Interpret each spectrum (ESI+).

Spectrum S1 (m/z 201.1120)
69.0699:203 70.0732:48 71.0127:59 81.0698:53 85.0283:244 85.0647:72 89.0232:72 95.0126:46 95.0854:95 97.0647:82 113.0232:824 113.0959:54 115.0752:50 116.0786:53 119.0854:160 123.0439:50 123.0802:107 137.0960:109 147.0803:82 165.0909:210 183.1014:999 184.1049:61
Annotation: Assigned ions: 183.1014 C10H15O3+, 165.0909 C10H13O2+, 113.0232 C5H5O3+, 85.0283 C4H5O2+. Composition C10H17O4+; not identified further. Estimated probability 1.00. Retention 2.7 min.

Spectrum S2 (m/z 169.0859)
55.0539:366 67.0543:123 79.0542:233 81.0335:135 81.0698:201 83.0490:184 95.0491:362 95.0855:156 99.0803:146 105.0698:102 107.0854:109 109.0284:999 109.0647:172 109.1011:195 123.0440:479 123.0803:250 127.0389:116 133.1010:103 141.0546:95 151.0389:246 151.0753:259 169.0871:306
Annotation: Likely formula C9H12O3 ([M+H]+, ion C9H13O3+). Estimated probability 0.82. Retention 2.8 min.

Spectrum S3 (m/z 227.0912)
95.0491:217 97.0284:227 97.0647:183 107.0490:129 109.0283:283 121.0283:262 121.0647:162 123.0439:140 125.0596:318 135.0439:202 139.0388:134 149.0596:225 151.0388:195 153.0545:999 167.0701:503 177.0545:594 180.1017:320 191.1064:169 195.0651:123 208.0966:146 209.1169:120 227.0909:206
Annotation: Likely formula C11H14O5 ([M+H]+, ion C11H15O5+). Estimated probability 0.81. Retention 2.8 min.
Ranked candidates for C11H14O5 [M+H]+: Sarracenin, COC(=O)C1=COC2OC3CC1C2C(C)O3, p=18%; COC(=O)C1=COC(C)C2COC(=O)CC12, p=6%; COC(=O)C1=COC2OC3OC(C)CC2C13, p=4%; not listed, p=72%

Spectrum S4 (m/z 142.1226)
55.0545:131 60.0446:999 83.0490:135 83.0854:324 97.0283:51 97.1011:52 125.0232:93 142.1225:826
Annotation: Assigned ions: 97.1011 C7H13+, 83.0854 C6H11+, 83.0490 C5H7O+, 60.0446 C2H6NO+, 55.0545 C4H7+. Likely formula C8H15NO ([M+H]+, ion C8H16NO+). Estimated probability 0.93. Retention 2.8 min.
Ranked candidates for C8H15NO [M+H]+: N-Cyclohexylacetamide, CC(=O)NC1CCCCC1, p=47%; not listed, p=53%

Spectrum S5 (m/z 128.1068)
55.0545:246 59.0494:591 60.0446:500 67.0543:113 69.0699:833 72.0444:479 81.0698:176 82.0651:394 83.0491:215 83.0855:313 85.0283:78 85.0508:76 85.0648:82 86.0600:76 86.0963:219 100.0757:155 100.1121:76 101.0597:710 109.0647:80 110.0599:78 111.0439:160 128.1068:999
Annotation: Composition C7H14NO+; not identified further. Estimated probability 1.00. Retention 2.9 min.

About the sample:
Species: Alternaria
Mass spectrometer: Q Exactive
Study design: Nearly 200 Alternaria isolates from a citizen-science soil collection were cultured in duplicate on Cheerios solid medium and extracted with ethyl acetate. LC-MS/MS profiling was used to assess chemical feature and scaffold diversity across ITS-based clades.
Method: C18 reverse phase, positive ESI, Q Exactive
Time: 3 weeks
Extract: ethyl acetate
Material: fungal culture extract
Dataset: Chemical and Genetic Fungal Diversity
Keywords: LCMS, ALTERNARIA
